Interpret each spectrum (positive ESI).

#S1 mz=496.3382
msms = {73.897: 141, 81.070: (169, "C6H9+"), 83.084: 141, 98.983: (101, "H4O4P+"), 104.106: (93, "C5H14NO+"), 123.119: 108, 124.996: 116, 125.101: 125, 135.117: (97, "C10H15+"), 138.823: 95, 150.135: 112, 167.034: (129, "C8H7O4+"), 167.979: 256, 174.083: 122, 184.074: 999, 185.081: (97, "C9H13O4+"), 189.920: 108, 227.139: (93, "C9H24O4P+"), 242.016: 120, 245.081: 135, 247.049: 99, 255.230: (110, "C16H31O2+"), 270.061: 110, 279.159: 93, 311.253: 137, 318.123: 165, 325.269: 549, 326.268: (228, "C19H36NO3+"), 328.881: 93, 417.182: 93, 419.191: 129, 424.187: 163, 437.203: 389, 444.318: 114, 478.325: (108, "C24H49NO6P+"), 493.067: 95}
Annotation: Fragments are those of a lysophosphatidylcholine. Mass fits LPC 16:0, C24H50NO7P, as [M+H]+. tR 401 s.

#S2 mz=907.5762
msms = {101.069: 31, 104.047: 35, 124.952: 32, 173.043: 31, 186.121: 31, 198.051: 38, 216.065: 34, 282.280: (60, "C18H36NO+"), 286.864: 34, 289.205: 39, 313.274: 769, 313.328: 43, 314.275: 106, 338.079: 35, 393.236: 92, 430.103: 38, 436.279: (222, "C21H43NO6P+"), 437.285: 86, 437.373: 32, 439.813: 38, 449.673: 32, 450.360: 33, 454.294: 999, 454.406: 30, 455.295: 369, 456.301: 70, 457.283: 37, 461.190: 32, 462.198: 34, 476.279: 41, 567.183: 31, 570.283: 33, 630.149: 30, 665.995: 38}
Annotation: The ion is C42H89N2O14P2+. Class: Glycerophospholipids. tR 402 s.

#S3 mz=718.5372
msms = {81.068: (70, "C6H9+"), 95.084: (191, "C7H11+"), 97.098: 69, 108.088: 80, 123.117: (107, "C9H15+"), 135.119: 168, 155.014: 78, 175.131: (72, "C9H19O3+"), 186.126: (64, "C13H16N+"), 195.006: 80, 226.074: 66, 239.234: (111, "C16H31O+"), 247.240: (67, "C18H31+"), 265.254: (113, "C18H33O+"), 267.272: 66, 282.274: 99, 287.983: 76, 309.298: 65, 311.247: 82, 359.194: 69, 367.134: 76, 377.247: 68, 396.261: 77, 480.319: 84, 495.269: 81, 552.504: 85, 575.502: (411, "C37H67O4+"), 576.507: (259, "C33H71NO4P+"), 577.518: (999, "C37H69O4+"), 578.524: (452, "C33H73NO4P+"), 579.517: 96, 580.523: 87, 607.391: 118, 646.427: 72, 663.461: 118, 697.957: 90}
Annotation: PE 34:1, C39H76NO8P, [M+H]+; phosphatidylethanolamine by its class-specific fragments. tR 581 s.

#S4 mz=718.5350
msms = {85.098: 102, 91.978: 102, 95.087: 126, 111.116: (103, "C8H15+"), 124.086: 88, 125.130: 96, 135.004: 86, 135.119: 91, 165.162: 100, 169.132: 88, 219.210: (109, "C16H27+"), 237.219: (100, "C16H29O+"), 243.168: 95, 244.835: 103, 265.251: (112, "C18H33O+"), 267.267: (96, "C18H35O+"), 282.274: 93, 313.270: 109, 320.887: 114, 353.262: 105, 354.283: 84, 384.186: 84, 459.928: 124, 465.373: 93, 480.307: (160, "C23H47NO7P+"), 493.261: 93, 573.898: 84, 575.504: (330, "C37H67O4+"), 576.505: (203, "C33H71NO4P+"), 577.155: 86, 577.518: (999, "C37H69O4+"), 577.604: 86, 578.527: (289, "C33H73NO4P+"), 578.670: 102, 580.527: (110, "C36H70NO4+"), 651.004: 98}
Annotation: [M+H]+ of PE 34:1, C39H76NO8P (rule-based lipid annotation). Only the total of carbons and double bonds is known. tR 511 s.

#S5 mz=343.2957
msms = {44.993: 47, 95.085: (74, "C7H11+"), 96.094: 44, 97.100: (95, "C7H13+"), 109.101: (85, "C8H13+"), 116.076: 121, 136.041: 60, 149.009: 77, 156.993: 86, 159.029: 82, 165.164: (54, "C12H21+"), 166.165: 77, 168.069: 76, 171.030: 61, 183.177: 150, 184.179: 54, 192.022: 54, 193.026: 92, 198.962: 60, 212.119: 71, 219.030: 44, 222.065: 76, 228.089: 106, 239.992: 102, 240.232: (999, "C15H30NO+"), 240.266: (160, "C16H34N+"), 240.291: 57, 241.236: 222, 242.245: (57, "C15H32NO+"), 242.756: 39, 249.087: 57, 258.167: 47, 268.072: 73, 305.000: 61, 311.240: 77, 324.115: 55}
Annotation: The ion is C19H39N2O3+. Class: Carboxylic acids and derivatives. tR 327 s.

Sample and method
Study organism: Homo sapiens
Mass spectrometer: maXis
Preparation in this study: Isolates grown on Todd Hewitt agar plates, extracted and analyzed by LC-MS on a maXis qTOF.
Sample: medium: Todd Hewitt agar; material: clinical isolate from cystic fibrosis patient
Dataset: CF Strains Todd Hewitt Agar
